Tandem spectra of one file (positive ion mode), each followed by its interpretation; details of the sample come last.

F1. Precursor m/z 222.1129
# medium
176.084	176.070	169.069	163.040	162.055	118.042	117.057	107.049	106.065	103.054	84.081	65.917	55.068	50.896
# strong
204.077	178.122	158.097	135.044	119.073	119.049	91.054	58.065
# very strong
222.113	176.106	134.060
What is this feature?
C12H16NO3+; most likely C12H15NO3 as [M+H]+. No structure assigned. Observed at 154 s.
Fragment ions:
  222.113 C12H16NO3+ precursor
  204.077 C12H12O3+•
  178.122 C11H16NO+ (CO2 lost)
  176.106 C11H14NO+ (CH2O2 lost)
  176.070 C10H10NO2+ (C2H6O lost)
  162.055 C9H8NO2+ (C3H8O lost)
  158.097 C11H12N+ (CH2O2 + H2O lost)
  135.044 C8H7O2+ (C4H9NO lost)
  134.060 C8H8NO+ (C4H8O2 lost)
  119.073 C8H9N+•
  119.049 C8H7O+
  118.042 C8H6O+•
  107.049 C7H7O+
  106.065 C7H8N+
  103.054 C8H7+
  91.054 C7H7+
  84.081 C5H10N+
  58.065 C3H8N+

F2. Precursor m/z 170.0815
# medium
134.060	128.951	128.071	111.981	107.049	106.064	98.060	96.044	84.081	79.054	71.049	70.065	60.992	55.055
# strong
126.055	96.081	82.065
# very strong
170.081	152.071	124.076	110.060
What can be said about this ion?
Ion formula C8H12NO3+; adduct and structure open. Possibly formed in the source. Observed at 155 s.
Fragment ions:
  170.081 C8H12NO3+ precursor
  152.071 C8H10NO2+ (H2O lost)
  134.060 C8H8NO+ (2 H2O lost)
  128.071 C6H10NO2+ (C2H2O lost)
  126.055 C6H8NO2+ (C2H4O lost)
  124.076 C7H10NO+ (CH2O2 lost)
  110.060 C6H8NO+ (C2H4O2 lost)
  107.049 C7H7O+ (CH5NO2 lost)
  106.064 C7H8N+ (CH2O2 + H2O lost)
  98.060 C5H8NO+ (C3H4O2 lost)
  96.081 C6H10N+ (C2H2O3 lost)
  96.044 C5H6NO+ (C3H6O2 lost)
  84.081 C5H10N+ (C3H2O3 lost)
  82.065 C5H8N+ (C3H4O3 lost)
  79.054 C6H7+ (C2H5NO3 lost)
  71.049 C4H7O+ (C4H5NO2 lost)
  70.065 C4H8N+
  60.992 CHO3+
  55.055 C4H7+

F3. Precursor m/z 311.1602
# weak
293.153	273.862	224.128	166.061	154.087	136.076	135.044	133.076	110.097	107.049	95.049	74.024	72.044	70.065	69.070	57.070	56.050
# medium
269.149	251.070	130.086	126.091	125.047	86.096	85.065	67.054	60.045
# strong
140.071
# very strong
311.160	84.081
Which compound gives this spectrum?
C15H23N2O5+; most likely C15H22N2O5 as [M+H]+. No structure assigned. Observed at 155 s.
Fragment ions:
  311.160 C15H23N2O5+ precursor
  269.149 C13H21N2O4+ (C2H2O lost)
  154.087 C8H12NO2+
  140.071 C7H10NO2+
  130.086 C6H12NO2+
  126.091 C7H12NO+
  125.047 C6H7NO2+•
  110.097 C7H12N+
  86.096 C5H12N+
  85.065 C5H9O+
  84.081 C5H10N+
  72.044 C3H6NO+
  70.065 C4H8N+
  69.070 C5H9+
  67.054 C5H7+
  60.045 C2H6NO+

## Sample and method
Source: Mus musculus
MS platform: Q Exactive
Run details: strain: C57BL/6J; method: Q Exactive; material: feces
Study: Hyperglycemic Gut Antibiotic Resilience
Tags: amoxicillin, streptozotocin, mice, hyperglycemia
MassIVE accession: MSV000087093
